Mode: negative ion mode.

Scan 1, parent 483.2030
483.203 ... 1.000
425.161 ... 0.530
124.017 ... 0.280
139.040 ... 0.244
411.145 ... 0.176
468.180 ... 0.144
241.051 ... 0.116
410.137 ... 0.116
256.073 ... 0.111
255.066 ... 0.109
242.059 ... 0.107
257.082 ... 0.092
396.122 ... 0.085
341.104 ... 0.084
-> C27H31O8-; most likely C27H32O8 as [M-H]-. No structure assigned. Energy setting: 27.5.
Possible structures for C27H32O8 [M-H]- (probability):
COc1c(O)cc2oc(-c3cc(CC=C(C)C)c(O)c(CCC(C)CO)c3)c(OC)c(=O)c2c1O 18%
COc1ccc(-c2oc3c(CC=C(C)C)c(OCCCO)cc(O)c3c(=O)c2OCCCO)cc1 6%
something else 76%
Peak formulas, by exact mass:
124.017 = C6H4O3-•
139.040 = C7H7O3-
241.051 = C14H9O4-
242.059 = C14H10O4-•
255.066 = C15H11O4-
257.082 = C15H13O4-
341.104 = C19H17O6-
396.122 = C22H20O7-•
410.137 = C23H22O7-•
411.145 = C23H23O7-
425.161 = C24H25O7-
468.180 = C26H28O8-•
483.203 = C27H31O8- precursor

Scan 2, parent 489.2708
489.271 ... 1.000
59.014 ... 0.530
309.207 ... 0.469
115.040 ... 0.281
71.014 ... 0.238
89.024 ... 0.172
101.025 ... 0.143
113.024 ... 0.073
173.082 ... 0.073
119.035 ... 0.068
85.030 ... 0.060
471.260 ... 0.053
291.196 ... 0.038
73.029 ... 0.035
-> C24H41O10-; most likely C24H42O10 as [M-H]-. No structure assigned. Likely class: Fatty Acyls. Energy setting: 27.5.
Possible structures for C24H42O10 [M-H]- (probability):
CCC=CCC(OC1OC(CO)C(O)C(O)C1O)C(O)C=CC(O)CCCCCCCC(=O)O (in silico) 12%
something else 88%
Peak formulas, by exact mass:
59.014 = C2H3O2-
71.014 = C3H3O2-
73.029 = C3H5O2-
85.030 = C4H5O2-
89.024 = C3H5O3-
101.025 = C4H5O3-
113.024 = C5H5O3-
115.040 = C5H7O3-
119.035 = C4H7O4-
173.082 = C8H13O4-
291.196 = C18H27O3-
309.207 = C18H29O4-
471.260 = C24H39O9-
489.271 = C24H41O10- precursor

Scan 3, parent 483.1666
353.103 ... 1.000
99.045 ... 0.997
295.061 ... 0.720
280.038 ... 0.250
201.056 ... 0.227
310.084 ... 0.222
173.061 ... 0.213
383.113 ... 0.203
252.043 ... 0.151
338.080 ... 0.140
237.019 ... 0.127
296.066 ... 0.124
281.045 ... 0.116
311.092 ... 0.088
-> C26H27O9-; most likely C26H28O9 as [M-H]-. No structure assigned. Energy setting: 27.5.
Peak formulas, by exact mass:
99.045 = C5H7O2-
173.061 = C11H9O2-
201.056 = C12H9O3-
252.043 = C15H8O4-•
281.045 = C16H9O5-
295.061 = C17H11O5-
338.080 = C19H14O6-•
353.103 = C20H17O6-
383.113 = C21H19O7-

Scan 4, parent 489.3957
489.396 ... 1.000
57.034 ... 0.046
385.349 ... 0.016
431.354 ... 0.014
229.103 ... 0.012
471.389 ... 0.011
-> The ion is C31H53O4-. Energy setting: 27.5.
Possible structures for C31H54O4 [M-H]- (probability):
CC(C)(O)CCCC(CCCC(C)(C)O)C1CCC2C(=CC=C3CC(O)CC(O)C3)CCCC21C 15%
something else 85%
Peak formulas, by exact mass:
57.034 = C3H5O-
385.349 = C27H45O-
431.354 = C28H47O3-
489.396 = C31H53O4- precursor

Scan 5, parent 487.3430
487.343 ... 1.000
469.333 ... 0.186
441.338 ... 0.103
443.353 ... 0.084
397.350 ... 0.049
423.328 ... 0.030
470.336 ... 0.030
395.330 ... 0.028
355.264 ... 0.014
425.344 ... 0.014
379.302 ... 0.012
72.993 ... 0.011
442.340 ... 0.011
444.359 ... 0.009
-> The ion is C30H47O5-. Energy setting: 27.5.
Peak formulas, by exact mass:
72.993 = C2HO3-
355.264 = C24H35O2-
379.302 = C27H39O-
397.350 = C28H45O-
423.328 = C29H43O2-
425.344 = C29H45O2-
441.338 = C29H45O3-
443.353 = C29H47O3-
469.333 = C30H45O4-
487.343 = C30H47O5- precursor

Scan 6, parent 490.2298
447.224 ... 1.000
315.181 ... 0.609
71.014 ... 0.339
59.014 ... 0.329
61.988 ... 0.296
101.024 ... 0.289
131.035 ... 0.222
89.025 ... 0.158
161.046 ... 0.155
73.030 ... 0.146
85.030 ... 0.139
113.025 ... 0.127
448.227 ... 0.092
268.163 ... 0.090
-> Best ion formula, uncertain: C22H36NO11-. Energy setting: 27.5.
Peak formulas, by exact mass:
59.014 = C2H3O2-
71.014 = C3H3O2-
73.030 = C3H5O2-
85.030 = C4H5O2-
89.025 = C3H5O3-
101.024 = C4H5O3-
113.025 = C5H5O3-
131.035 = C5H7O4-
161.046 = C6H9O5-
315.181 = C16H27O6-
447.224 = C21H35O10-

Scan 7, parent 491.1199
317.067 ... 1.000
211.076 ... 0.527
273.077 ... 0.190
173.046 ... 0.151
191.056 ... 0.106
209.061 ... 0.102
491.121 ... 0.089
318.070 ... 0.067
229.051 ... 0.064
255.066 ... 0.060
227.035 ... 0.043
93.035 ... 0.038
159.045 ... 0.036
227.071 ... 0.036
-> C23H23O12-; most likely C23H24O12 as [M-H]-. No structure assigned. Energy setting: 27.5.
Peak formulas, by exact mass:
173.046 = C7H9O5-
191.056 = C7H11O6-
209.061 = C14H9O2-
211.076 = C14H11O2-
227.035 = C13H7O4-
229.051 = C13H9O4-
255.066 = C15H11O4-
273.077 = C15H13O5-
317.067 = C16H13O7-
491.121 = C23H23O12- precursor

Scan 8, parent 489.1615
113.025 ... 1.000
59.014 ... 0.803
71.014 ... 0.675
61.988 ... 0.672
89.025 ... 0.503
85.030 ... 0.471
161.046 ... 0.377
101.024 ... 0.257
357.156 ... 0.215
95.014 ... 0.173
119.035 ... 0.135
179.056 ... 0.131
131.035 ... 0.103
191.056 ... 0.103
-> The ion is C21H29O13-. Energy setting: 27.5.
Peak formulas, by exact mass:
59.014 = C2H3O2-
71.014 = C3H3O2-
85.030 = C4H5O2-
89.025 = C3H5O3-
95.014 = C5H3O2-
101.024 = C4H5O3-
113.025 = C5H5O3-
119.035 = C4H7O4-
131.035 = C5H7O4-
161.046 = C6H9O5-
179.056 = C6H11O6-
191.056 = C7H11O6-
357.156 = C17H25O8-

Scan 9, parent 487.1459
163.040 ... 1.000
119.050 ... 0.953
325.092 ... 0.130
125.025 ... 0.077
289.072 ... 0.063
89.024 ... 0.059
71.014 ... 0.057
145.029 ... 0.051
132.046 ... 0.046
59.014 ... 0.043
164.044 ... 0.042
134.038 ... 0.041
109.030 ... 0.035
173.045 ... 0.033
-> C21H27O13-; most likely C21H28O13 as [M-H]-. No structure assigned. Energy setting: 27.5.
Peak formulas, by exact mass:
59.014 = C2H3O2-
71.014 = C3H3O2-
89.024 = C3H5O3-
119.050 = C8H7O-
125.025 = C6H5O3-
145.029 = C9H5O2-
163.040 = C9H7O3-
289.072 = C15H13O6-

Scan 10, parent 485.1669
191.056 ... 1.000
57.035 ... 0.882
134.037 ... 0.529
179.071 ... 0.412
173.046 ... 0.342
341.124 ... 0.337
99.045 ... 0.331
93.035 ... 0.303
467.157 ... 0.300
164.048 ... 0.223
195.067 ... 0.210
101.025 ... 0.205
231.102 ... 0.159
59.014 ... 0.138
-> C22H29O12-; most likely C22H30O12 as [M-H]-. No structure assigned. Energy setting: 27.5.
Peak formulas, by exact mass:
57.035 = C3H5O-
59.014 = C2H3O2-
93.035 = C6H5O-
99.045 = C5H7O2-
101.025 = C4H5O3-
134.037 = C8H6O2-•
164.048 = C9H8O3-•
173.046 = C7H9O5-
179.071 = C10H11O3-
191.056 = C7H11O6-
195.067 = C10H11O4-
231.102 = C14H15O3-
341.124 = C16H21O8-
467.157 = C22H27O11-

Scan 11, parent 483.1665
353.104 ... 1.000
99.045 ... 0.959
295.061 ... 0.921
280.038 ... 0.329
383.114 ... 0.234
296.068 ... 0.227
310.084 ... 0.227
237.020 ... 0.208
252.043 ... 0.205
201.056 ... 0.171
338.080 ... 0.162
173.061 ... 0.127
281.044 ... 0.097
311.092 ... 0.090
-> C26H27O9-; most likely C26H28O9 as [M-H]-. No structure assigned. Energy setting: 27.5.
Peak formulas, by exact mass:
99.045 = C5H7O2-
173.061 = C11H9O2-
201.056 = C12H9O3-
252.043 = C15H8O4-•
295.061 = C17H11O5-
310.084 = C18H14O5-•
311.092 = C18H15O5-
338.080 = C19H14O6-•
353.104 = C20H17O6-
383.114 = C21H19O7-

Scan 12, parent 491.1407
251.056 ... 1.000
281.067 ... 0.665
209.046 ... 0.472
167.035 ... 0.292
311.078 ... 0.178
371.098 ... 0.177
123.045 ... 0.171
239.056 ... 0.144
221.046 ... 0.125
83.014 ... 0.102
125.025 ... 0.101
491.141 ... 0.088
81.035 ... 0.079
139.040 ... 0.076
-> The ion is C20H27O14-. Energy setting: 27.5.
Peak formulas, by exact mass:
81.035 = C5H5O-
83.014 = C4H3O2-
123.045 = C7H7O2-
125.025 = C6H5O3-
139.040 = C7H7O3-
167.035 = C8H7O4-
209.046 = C10H9O5-
221.046 = C11H9O5-
239.056 = C11H11O6-
251.056 = C12H11O6-
281.067 = C13H13O7-
311.078 = C14H15O8-
371.098 = C16H19O10-
491.141 = C20H27O14- precursor

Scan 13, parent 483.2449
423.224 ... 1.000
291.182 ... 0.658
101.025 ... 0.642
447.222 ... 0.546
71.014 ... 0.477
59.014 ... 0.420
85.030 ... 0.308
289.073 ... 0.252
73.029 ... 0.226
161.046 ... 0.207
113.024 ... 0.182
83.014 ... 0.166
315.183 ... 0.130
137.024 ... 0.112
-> The ion is C21H39O12-. Energy setting: 27.5.
Peak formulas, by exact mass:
59.014 = C2H3O2-
71.014 = C3H3O2-
73.029 = C3H5O2-
83.014 = C4H3O2-
85.030 = C4H5O2-
101.025 = C4H5O3-
113.024 = C5H5O3-
137.024 = C7H5O3-
161.046 = C6H9O5-
291.182 = C14H27O6-
315.183 = C16H27O6-
423.224 = C19H35O10-

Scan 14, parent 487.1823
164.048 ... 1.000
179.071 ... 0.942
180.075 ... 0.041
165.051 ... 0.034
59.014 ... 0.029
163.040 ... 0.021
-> The ion is C22H31O12-. Energy setting: 27.5.
Peak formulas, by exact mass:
164.048 = C9H8O3-•
179.071 = C10H11O3-

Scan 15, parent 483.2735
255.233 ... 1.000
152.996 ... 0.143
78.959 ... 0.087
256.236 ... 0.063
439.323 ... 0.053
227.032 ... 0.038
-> [M-H]- of LPG 16:0, C22H45O9P (rule-based lipid annotation). Energy setting: 27.5.
Peak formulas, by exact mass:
78.959 = O3P-
152.996 = C3H6O5P-
255.233 = C16H31O2-

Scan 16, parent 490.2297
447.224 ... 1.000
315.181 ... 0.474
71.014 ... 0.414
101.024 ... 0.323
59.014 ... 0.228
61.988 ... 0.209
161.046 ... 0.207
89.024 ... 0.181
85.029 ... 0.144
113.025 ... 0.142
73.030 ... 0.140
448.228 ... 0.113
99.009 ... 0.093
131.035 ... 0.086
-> Best ion formula, uncertain: C22H36NO11-. Energy setting: 27.5.
Peak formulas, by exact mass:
59.014 = C2H3O2-
71.014 = C3H3O2-
73.030 = C3H5O2-
85.029 = C4H5O2-
89.024 = C3H5O3-
99.009 = C4H3O3-
101.024 = C4H5O3-
113.025 = C5H5O3-
131.035 = C5H7O4-
161.046 = C6H9O5-
315.181 = C16H27O6-
447.224 = C21H35O10-

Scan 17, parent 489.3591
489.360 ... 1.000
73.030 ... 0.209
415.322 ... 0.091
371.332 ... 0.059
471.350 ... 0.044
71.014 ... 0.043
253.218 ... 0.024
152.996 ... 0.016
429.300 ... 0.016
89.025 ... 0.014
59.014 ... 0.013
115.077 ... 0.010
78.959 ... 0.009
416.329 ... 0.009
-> The ion is C30H49O5-. Energy setting: 27.5.
Peak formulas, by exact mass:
59.014 = C2H3O2-
71.014 = C3H3O2-
73.030 = C3H5O2-
89.025 = C3H5O3-
115.077 = C6H11O2-
253.218 = C16H29O2-
371.332 = C26H43O-
415.322 = C27H43O3-
489.360 = C30H49O5- precursor

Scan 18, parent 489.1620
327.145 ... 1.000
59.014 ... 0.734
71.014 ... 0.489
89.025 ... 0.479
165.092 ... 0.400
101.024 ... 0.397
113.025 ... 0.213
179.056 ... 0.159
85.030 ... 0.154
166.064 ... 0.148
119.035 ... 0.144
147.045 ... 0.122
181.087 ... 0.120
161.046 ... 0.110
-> Best ion formula, uncertain: C21H29O13-. Energy setting: 27.5.
Peak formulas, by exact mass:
59.014 = C2H3O2-
71.014 = C3H3O2-
85.030 = C4H5O2-
89.025 = C3H5O3-
101.024 = C4H5O3-
113.025 = C5H5O3-
119.035 = C4H7O4-
147.045 = C9H7O2-
161.046 = C6H9O5-
165.092 = C10H13O2-
166.064 = C9H10O3-•
179.056 = C6H11O6-
181.087 = C10H13O3-
327.145 = C16H23O7-

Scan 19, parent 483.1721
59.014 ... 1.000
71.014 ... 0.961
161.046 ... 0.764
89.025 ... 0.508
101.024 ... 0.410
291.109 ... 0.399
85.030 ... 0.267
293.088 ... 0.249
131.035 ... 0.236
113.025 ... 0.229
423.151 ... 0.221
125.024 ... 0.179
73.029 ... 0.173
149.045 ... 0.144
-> Precursor ion composition C19H31O14-; no structure assigned. Energy setting: 27.5.
Peak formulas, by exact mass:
59.014 = C2H3O2-
71.014 = C3H3O2-
73.029 = C3H5O2-
85.030 = C4H5O2-
89.025 = C3H5O3-
101.024 = C4H5O3-
113.025 = C5H5O3-
125.024 = C6H5O3-
131.035 = C5H7O4-
149.045 = C5H9O5-
161.046 = C6H9O5-
291.109 = C12H19O8-
293.088 = C11H17O9-
423.151 = C17H27O12-

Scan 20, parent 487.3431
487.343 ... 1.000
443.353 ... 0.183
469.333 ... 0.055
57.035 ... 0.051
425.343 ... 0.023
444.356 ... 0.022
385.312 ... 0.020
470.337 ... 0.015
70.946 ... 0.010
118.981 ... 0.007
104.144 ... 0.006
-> The ion is C30H47O5-. Energy setting: 27.5.
Peak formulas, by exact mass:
57.035 = C3H5O-
385.312 = C26H41O2-
425.343 = C29H45O2-
443.353 = C29H47O3-
469.333 = C30H45O4-
487.343 = C30H47O5- precursor

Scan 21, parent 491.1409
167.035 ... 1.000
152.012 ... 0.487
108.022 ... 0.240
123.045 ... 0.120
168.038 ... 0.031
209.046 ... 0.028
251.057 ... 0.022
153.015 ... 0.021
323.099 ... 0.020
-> The ion is C20H27O14-. Energy setting: 27.5.
Peak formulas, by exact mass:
108.022 = C6H4O2-•
123.045 = C7H7O2-
152.012 = C7H4O4-•
167.035 = C8H7O4-

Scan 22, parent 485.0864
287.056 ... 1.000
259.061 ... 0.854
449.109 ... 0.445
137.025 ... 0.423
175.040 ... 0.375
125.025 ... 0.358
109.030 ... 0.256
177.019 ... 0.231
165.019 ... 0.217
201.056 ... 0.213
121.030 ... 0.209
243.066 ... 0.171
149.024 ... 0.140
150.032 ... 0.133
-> The ion is C21H22ClO11-. Energy setting: 27.5.
Peak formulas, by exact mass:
109.030 = C6H5O2-
121.030 = C7H5O2-
125.025 = C6H5O3-
137.025 = C7H5O3-
149.024 = C8H5O3-
150.032 = C8H6O3-•
165.019 = C8H5O4-
175.040 = C10H7O3-
177.019 = C9H5O4-
201.056 = C12H9O3-
243.066 = C14H11O4-
259.061 = C14H11O5-
287.056 = C15H11O6-
449.109 = C21H21O11-

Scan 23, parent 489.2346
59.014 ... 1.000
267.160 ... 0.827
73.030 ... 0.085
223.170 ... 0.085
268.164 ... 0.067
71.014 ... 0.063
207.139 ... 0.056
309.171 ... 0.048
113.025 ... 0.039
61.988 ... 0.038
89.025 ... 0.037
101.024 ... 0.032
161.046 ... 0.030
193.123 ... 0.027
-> The ion is C23H37O11-. Energy setting: 27.5.
Peak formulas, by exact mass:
59.014 = C2H3O2-
71.014 = C3H3O2-
73.030 = C3H5O2-
207.139 = C13H19O2-
223.170 = C14H23O2-
267.160 = C15H23O4-
309.171 = C17H25O5-

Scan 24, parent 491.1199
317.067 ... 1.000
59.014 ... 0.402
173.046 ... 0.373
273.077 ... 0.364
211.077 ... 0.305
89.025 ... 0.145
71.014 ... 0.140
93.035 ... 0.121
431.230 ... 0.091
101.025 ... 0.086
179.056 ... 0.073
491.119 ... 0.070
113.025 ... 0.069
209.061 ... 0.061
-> The ion is C23H23O12-. Energy setting: 27.5.
Peak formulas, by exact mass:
59.014 = C2H3O2-
71.014 = C3H3O2-
89.025 = C3H5O3-
93.035 = C6H5O-
101.025 = C4H5O3-
113.025 = C5H5O3-
173.046 = C7H9O5-
179.056 = C6H11O6-
209.061 = C14H9O2-
211.077 = C14H11O2-
273.077 = C15H13O5-
317.067 = C16H13O7-
491.119 = C23H23O12- precursor

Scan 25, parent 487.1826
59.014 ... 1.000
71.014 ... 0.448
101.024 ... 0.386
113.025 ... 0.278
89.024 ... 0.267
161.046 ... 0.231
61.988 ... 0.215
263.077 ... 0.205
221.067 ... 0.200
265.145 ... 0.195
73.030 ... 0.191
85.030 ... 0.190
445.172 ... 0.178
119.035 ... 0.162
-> The ion is C22H31O12-. Energy setting: 27.5.
Peak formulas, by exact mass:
59.014 = C2H3O2-
71.014 = C3H3O2-
73.030 = C3H5O2-
85.030 = C4H5O2-
89.024 = C3H5O3-
101.024 = C4H5O3-
113.025 = C5H5O3-
119.035 = C4H7O4-
161.046 = C6H9O5-
221.067 = C8H13O7-
263.077 = C10H15O8-
265.145 = C15H21O4-
445.172 = C20H29O11-

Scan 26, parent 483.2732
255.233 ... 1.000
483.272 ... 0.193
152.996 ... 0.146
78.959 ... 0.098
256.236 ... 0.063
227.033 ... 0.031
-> LPG 16:0, C22H45O9P, [M-H]-; lysophosphatidylglycerol by its class-specific fragments. Energy setting: 27.5.
Peak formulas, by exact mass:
78.959 = O3P-
152.996 = C3H6O5P-
255.233 = C16H31O2-
483.272 = C22H44O9P- precursor

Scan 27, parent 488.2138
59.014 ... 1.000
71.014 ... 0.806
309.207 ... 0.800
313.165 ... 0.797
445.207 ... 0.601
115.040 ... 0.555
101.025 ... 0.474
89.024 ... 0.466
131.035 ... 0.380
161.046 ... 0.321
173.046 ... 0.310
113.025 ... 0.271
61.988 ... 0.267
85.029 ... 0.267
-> Level 4: C22H34NO11-. Energy setting: 27.5.
Peak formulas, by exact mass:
59.014 = C2H3O2-
71.014 = C3H3O2-
85.029 = C4H5O2-
89.024 = C3H5O3-
101.025 = C4H5O3-
113.025 = C5H5O3-
115.040 = C5H7O3-
131.035 = C5H7O4-
161.046 = C6H9O5-
173.046 = C7H9O5-
309.207 = C18H29O4-
313.165 = C16H25O6-
445.207 = C21H33O10-

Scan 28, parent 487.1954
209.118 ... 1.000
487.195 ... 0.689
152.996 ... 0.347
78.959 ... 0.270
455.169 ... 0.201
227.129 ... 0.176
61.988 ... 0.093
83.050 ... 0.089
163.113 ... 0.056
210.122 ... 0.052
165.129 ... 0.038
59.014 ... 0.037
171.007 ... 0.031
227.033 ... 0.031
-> Best ion formula, uncertain: C19H36O12P-. Energy setting: 27.5.
Peak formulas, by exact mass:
78.959 = O3P-
83.050 = C5H7O-
152.996 = C3H6O5P-
163.113 = C11H15O-
209.118 = C12H17O3-
227.129 = C12H19O4-
455.169 = C18H32O11P-
487.195 = C19H36O12P- precursor

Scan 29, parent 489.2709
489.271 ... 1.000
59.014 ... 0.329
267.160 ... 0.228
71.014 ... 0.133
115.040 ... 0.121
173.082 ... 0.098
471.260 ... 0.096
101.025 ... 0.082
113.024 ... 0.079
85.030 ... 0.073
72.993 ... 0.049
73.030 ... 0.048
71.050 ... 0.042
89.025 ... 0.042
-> C24H41O10- fits the precursor and fragments; [M-H]- of C24H42O10. Structure not assigned. Energy setting: 27.5.
Peak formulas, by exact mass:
59.014 = C2H3O2-
71.014 = C3H3O2-
71.050 = C4H7O-
72.993 = C2HO3-
73.030 = C3H5O2-
85.030 = C4H5O2-
89.025 = C3H5O3-
101.025 = C4H5O3-
113.024 = C5H5O3-
115.040 = C5H7O3-
173.082 = C8H13O4-
267.160 = C15H23O4-
471.260 = C24H39O9-
489.271 = C24H41O10- precursor

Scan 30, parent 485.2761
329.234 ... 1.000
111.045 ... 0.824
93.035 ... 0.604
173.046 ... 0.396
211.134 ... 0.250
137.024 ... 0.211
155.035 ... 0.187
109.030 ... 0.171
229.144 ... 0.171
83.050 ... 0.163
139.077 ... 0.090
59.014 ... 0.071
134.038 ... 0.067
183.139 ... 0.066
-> Best ion formula, uncertain: C25H41O9-. Energy setting: 27.5.
Peak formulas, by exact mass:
59.014 = C2H3O2-
83.050 = C5H7O-
93.035 = C6H5O-
109.030 = C6H5O2-
111.045 = C6H7O2-
137.024 = C7H5O3-
139.077 = C8H11O2-
155.035 = C7H7O4-
173.046 = C7H9O5-
183.139 = C11H19O2-
211.134 = C12H19O3-
329.234 = C18H33O5-

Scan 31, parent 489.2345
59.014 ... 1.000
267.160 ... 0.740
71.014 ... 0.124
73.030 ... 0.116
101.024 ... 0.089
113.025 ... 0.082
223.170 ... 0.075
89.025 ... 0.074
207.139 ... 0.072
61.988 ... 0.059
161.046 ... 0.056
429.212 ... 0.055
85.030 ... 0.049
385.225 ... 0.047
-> The ion is C23H37O11-. Energy setting: 27.5.
Peak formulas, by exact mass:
59.014 = C2H3O2-
71.014 = C3H3O2-
73.030 = C3H5O2-
85.030 = C4H5O2-
89.025 = C3H5O3-
101.024 = C4H5O3-
113.025 = C5H5O3-
161.046 = C6H9O5-
207.139 = C13H19O2-
223.170 = C14H23O2-
267.160 = C15H23O4-
385.225 = C20H33O7-
429.212 = C21H33O9-

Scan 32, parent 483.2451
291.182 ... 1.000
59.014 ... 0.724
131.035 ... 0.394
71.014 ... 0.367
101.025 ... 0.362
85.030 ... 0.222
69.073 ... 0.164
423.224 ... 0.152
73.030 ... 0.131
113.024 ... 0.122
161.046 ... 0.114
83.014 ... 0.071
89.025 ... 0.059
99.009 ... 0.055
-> C21H39O12-; most likely C19H36O10 as [M+CH3COO]-. No structure assigned. Energy setting: 27.5.
Possible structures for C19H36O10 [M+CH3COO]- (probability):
CCCCCCCCOC1OC(COC2OCC(O)C(O)C2O)C(O)C(O)C1O 10%
something else 90%
Peak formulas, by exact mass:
59.014 = C2H3O2-
71.014 = C3H3O2-
73.030 = C3H5O2-
83.014 = C4H3O2-
85.030 = C4H5O2-
89.025 = C3H5O3-
99.009 = C4H3O3-
101.025 = C4H5O3-
113.024 = C5H5O3-
131.035 = C5H7O4-
161.046 = C6H9O5-
291.182 = C14H27O6-
423.224 = C19H35O10-

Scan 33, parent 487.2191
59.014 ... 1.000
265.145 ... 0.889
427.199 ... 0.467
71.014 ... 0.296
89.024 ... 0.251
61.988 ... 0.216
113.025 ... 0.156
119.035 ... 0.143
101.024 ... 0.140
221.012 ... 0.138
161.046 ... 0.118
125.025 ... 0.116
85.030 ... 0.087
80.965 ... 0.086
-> The ion is C23H35O11-. Energy setting: 27.5.
Peak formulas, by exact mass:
59.014 = C2H3O2-
71.014 = C3H3O2-
85.030 = C4H5O2-
89.024 = C3H5O3-
101.024 = C4H5O3-
113.025 = C5H5O3-
119.035 = C4H7O4-
125.025 = C6H5O3-
161.046 = C6H9O5-
265.145 = C15H21O4-
427.199 = C21H31O9-

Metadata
Source given for the study: Schisandra chinensis
MS platform: Q Exactive
Title: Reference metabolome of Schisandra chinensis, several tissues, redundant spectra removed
